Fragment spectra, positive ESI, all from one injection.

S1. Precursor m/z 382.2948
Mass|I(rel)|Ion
85.0277|1.00|C4H5O2+
93.0683|0.14|C7H9+
95.0834|0.08|
97.0990|0.07|
105.0687|0.06|C8H9+
109.1000|0.28|C8H13+
123.1153|0.34|C9H15+
129.0753|0.06|
144.1016|0.24|C7H14NO2+
153.1272|0.19|C10H17O+
165.1267|0.13|C11H17O+
171.0639|0.09|C8H11O4+
203.1792|0.17|C15H23+
221.1894|0.06|C15H25O+
255.1558|0.06|
311.1934|0.06|
313.2070|0.08|
382.2929|0.74|precursor
Result: Composition C22H40NO4+; not identified further. (p = 1.00). Retention 5.7 min.

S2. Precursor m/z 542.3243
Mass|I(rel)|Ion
86.0971|0.04|
104.1060|0.25|C5H14NO+
124.9978|0.06|
184.0726|1.00|C5H15NO4P+
185.0770|0.05|
258.1083|0.02|
281.0994|0.02|
481.2290|0.04|
482.2376|0.02|
524.3193|0.04|
542.3243|0.13|precursor
Result: Fragments are those of a lysophosphatidylcholine. Mass fits LPC 20:5, C28H48NO7P, as [M+H]+. Retention 6.0 min.

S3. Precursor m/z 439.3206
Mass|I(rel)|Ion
119.0845|0.33|C9H11+
121.1009|0.48|C9H13+
135.1151|0.33|C10H15+
147.1158|0.34|C11H15+
149.1317|0.69|C11H17+
159.1145|0.50|
161.1306|0.46|C12H17+
171.1169|0.44|
173.1325|0.37|
175.1492|0.52|
177.1624|1.00|C13H21+
185.1315|0.36|C14H17+
189.1622|0.38|C14H21+
199.1465|0.59|C15H19+
203.1424|0.53|C14H19O+
217.1573|0.52|C15H21O+
231.1356|0.38|C15H19O2+
245.1531|0.39|C16H21O2+
Result: Composition C29H43O3+; not identified further. (p = 1.00). Retention 6.2 min.

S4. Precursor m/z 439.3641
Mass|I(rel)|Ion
97.1015|0.03|C7H13+
112.0864|0.05|C5H10N3+
115.0850|0.05|C5H11N2O+
116.0697|0.14|C5H10NO2+
121.1019|0.04|
130.0955|0.08|
151.0738|0.03|
158.0907|0.31|C6H12N3O2+
159.0920|0.04|
175.1187|0.26|C6H15N4O2+
176.1191|0.03|
266.2826|0.04|
336.3295|0.08|
380.3168|0.18|
381.3237|0.06|
422.3400|0.13|
437.1923|0.06|
439.3627|1.00|precursor
Result: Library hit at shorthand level: FA 18:1 amide of arginine | C24H46N4O3 | [M+H]+. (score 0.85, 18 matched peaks). Retention 6.5 min.

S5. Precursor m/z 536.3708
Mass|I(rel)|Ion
86.0940|0.06|
104.1052|0.36|
175.1144|0.05|
184.0721|1.00|C5H15NO4P+
185.0739|0.07|
197.0000|0.05|
237.1108|0.06|C13H17O4+
353.3092|0.06|
519.3619|0.05|
536.3704|0.39|precursor
Result: Level 3: LPC 19:1 | C27H54NO7P | [M+H]+. Retention 6.9 min.

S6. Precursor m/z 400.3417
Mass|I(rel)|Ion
85.0282|1.00|C4H5O2+
86.0315|0.05|
93.0700|0.04|
115.9589|0.03|
137.1338|0.04|
144.1010|0.15|C7H14NO2+
162.1107|0.04|C7H16NO3+
177.0883|0.03|
194.9345|0.03|
239.2361|0.06|C16H31O+
283.2612|0.10|C18H35O2+
341.2668|0.26|C20H37O4+ (C3H9N lost)
381.3134|0.04|
400.3405|0.92|precursor
Result: Level 3: CAR 16:0 | C23H45NO4 | [M+H]+. Retention 7.0 min.

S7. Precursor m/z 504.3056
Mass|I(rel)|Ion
120.9655|0.05|
176.9909|0.03|C3H7NaO5P+
195.0023|0.11|C3H9NaO6P+
341.3041|0.31|C21H41O3+
342.3069|0.06|
381.2966|0.05|C21H42NaO4+
443.2536|0.13|
444.2560|0.03|
461.2635|1.00|
462.2664|0.26|
463.2692|0.04|
504.3047|0.09|precursor
Result: [M+Na]+ of LPE 18:0, C23H48NO7P; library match, given at the level the spectrum supports. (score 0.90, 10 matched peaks). Retention 7.0 min.

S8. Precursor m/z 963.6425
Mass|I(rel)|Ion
198.0499|0.02|
216.0623|0.04|C5H15NO6P+
310.3097|0.05|C20H40NO+
341.3048|1.00|
342.3081|0.24|
343.3113|0.04|
421.2685|0.12|
422.2770|0.03|
464.3132|0.28|C30H42NO3+
465.3177|0.09|
482.3240|0.99|C30H44NO4+
483.3273|0.30|
484.3307|0.04|
526.2876|0.03|
Result: Composition C46H97N2O14P2+; not identified further. (p = 0.95). Retention 7.0 min.

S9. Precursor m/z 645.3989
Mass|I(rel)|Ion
199.0197|0.08|C6H8NaO6+
469.3652|1.00|C31H49O3+
470.3662|0.40|
471.3721|0.05|
627.3875|0.03|
645.3971|0.20|precursor
Result: C35H58NaO9+; most likely C35H58O9 as [M+Na]+. No structure assigned. (p = 0.97). Retention 7.3 min.

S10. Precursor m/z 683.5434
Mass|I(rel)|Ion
137.0579|0.02|
253.1015|0.03|
350.7605|0.02|
351.2280|0.17|
352.2333|0.04|
353.2662|1.00|C21H37O4+
354.2695|0.15|
355.2734|0.02|
369.2279|0.02|
Result: Composition C38H76NaO8+; not identified further. (p = 0.95). Retention 7.9 min.

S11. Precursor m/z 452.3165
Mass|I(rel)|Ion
81.0695|0.04|C6H9+
93.0702|0.04|C7H9+
103.0535|0.04|C8H7+
105.0698|0.09|C8H9+
119.0842|0.08|C9H11+
120.0799|1.00|C8H10N+
121.0834|0.09|
121.1005|0.06|
131.0855|0.05|C10H11+
133.0997|0.10|C10H13+
145.0987|0.05|
147.1167|0.04|C11H15+
166.0855|0.43|C9H12NO2+
171.1152|0.05|C13H15+
188.0669|0.05|
203.1783|0.10|C15H23+
269.2267|0.07|
450.2970|0.22|
Result: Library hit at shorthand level: FA 20:4 amide of phenylalanine | C29H41NO3 | [M+H]+. Retention 8.0 min.

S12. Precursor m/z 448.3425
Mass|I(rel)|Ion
91.0519|0.06|
119.0470|0.06|
123.0418|0.08|
136.0743|1.00|C8H10NO+
137.0599|0.23|
147.0428|0.06|C9H7O2+
165.0528|0.72|C9H9O3+
166.0586|0.13|
182.0827|0.34|
Result: [M+H]+ of C27H45NO4; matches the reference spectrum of CCCCCCCCCCCCCCCCCC(=O)NC(Cc1ccc(O)cc1)C(=O)O. Branching and double-bond position are not determined by this spectrum. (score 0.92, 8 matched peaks). Retention 8.1 min.

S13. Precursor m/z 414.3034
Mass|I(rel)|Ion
97.1007|0.04|C7H13+
102.0542|0.17|C4H8NO2+
104.0519|0.56|C4H10NS+
119.0861|0.08|
120.0814|0.07|
121.0990|0.07|
133.0311|0.87|C5H9O2S+
134.0353|0.07|
150.0566|1.00|C5H12NO2S+
151.0599|0.06|
152.0541|0.06|
211.0941|0.04|
292.2625|0.05|C19H34NO+
320.2975|0.06|
321.2991|0.04|
366.3007|0.41|
367.3033|0.14|
Result: Lipid FA 18:1 amide of methionine (C23H43NO3S, [M+H]+), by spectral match. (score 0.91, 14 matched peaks). Retention 8.2 min.

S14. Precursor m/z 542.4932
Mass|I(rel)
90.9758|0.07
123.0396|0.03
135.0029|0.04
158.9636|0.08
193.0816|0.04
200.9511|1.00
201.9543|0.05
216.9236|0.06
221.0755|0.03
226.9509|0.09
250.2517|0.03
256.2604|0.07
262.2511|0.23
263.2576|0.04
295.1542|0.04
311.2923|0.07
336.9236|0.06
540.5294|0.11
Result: Unassigned. Retention 10.0 min.

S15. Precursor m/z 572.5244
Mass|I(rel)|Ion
250.2522|0.40|C17H32N+
251.2562|0.05|
252.2669|0.13|C17H34N+
254.2851|0.05|
264.2673|0.44|C18H34N+
265.2527|0.18|
270.2753|0.08|
272.2579|0.09|C16H34NO2+
282.2786|1.00|C18H36NO+
283.2811|0.18|
300.2892|0.37|C18H38NO2+
301.2919|0.10|
318.2972|0.05|C18H40NO3+
536.5035|0.20|
537.5010|0.09|
554.5128|0.67|C34H68NO4+ (H2O lost)
555.5153|0.18|
556.5211|0.07|
Result: C34H70NO5+; most likely C34H69NO5 as [M+H]+. No structure assigned. (p = 0.97). Retention 10.0 min.

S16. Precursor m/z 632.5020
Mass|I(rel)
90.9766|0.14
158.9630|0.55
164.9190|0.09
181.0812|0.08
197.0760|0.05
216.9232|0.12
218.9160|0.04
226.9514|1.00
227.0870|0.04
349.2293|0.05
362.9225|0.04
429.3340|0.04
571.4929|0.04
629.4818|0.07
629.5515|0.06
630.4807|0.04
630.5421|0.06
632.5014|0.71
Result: Not annotated. Retention 10.2 min.

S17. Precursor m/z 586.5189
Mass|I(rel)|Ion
252.2687|0.07|
264.2675|1.00|C18H34N+
265.2708|0.18|
266.2754|0.02|
282.2781|0.16|C18H36NO+
283.2830|0.03|
568.5067|0.03|
Result: C38H68NO3+; most likely C38H67NO3 as [M+H]+. No structure assigned. (p = 1.00). Retention 10.3 min.

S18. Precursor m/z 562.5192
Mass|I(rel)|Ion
252.2679|0.09|C17H34N+
253.2710|0.02|
264.2675|1.00|C18H34N+
265.2710|0.21|
266.2751|0.02|
282.2780|0.16|C18H36NO+
283.2820|0.03|
544.5083|0.04|
Result: ceramide; Cer 18:1;O2/18:2; C36H67NO3; [M+H]+. Double-bond positions are not determined. Retention 10.4 min.

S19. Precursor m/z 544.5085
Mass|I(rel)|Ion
252.2668|0.10|C17H34N+
264.2678|1.00|C18H34N+
265.2706|0.18|
266.2728|0.02|
282.2784|0.17|C18H36NO+
283.2813|0.03|
544.5096|0.02|precursor
Result: Head-group and chain ions give ceramide: Cer 18:1;O2/18:2, C36H67NO3, [M+H-H2O]+. Retention 10.4 min.

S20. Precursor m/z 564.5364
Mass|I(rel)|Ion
158.9632|0.05|
226.9509|0.10|
252.2690|0.11|
253.2711|0.02|
262.2517|0.05|C18H32N+
264.2682|1.00|
265.2711|0.19|
282.2788|0.16|
283.2823|0.03|
546.5255|0.03|
Result: [M+H]+ of Cer 18:1;O2/18:1, C36H69NO3 (rule-based lipid annotation). Retention 10.8 min.

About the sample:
Species: Mus musculus
Mass spectrometer: maXis
Preparation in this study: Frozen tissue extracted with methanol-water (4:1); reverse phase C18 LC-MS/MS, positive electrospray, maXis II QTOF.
Sex: female
Method: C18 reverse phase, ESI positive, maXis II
Extract: methanol-water (4:1)
Medium: protein restricted
Treatment: gavage of labeled Phe-CA
Material: small intestine
Latitude and longitude as deposited: 32.88 N, 117.23 W
Title: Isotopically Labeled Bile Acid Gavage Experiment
Tags: bile acids, stable isotope labeling
MassIVE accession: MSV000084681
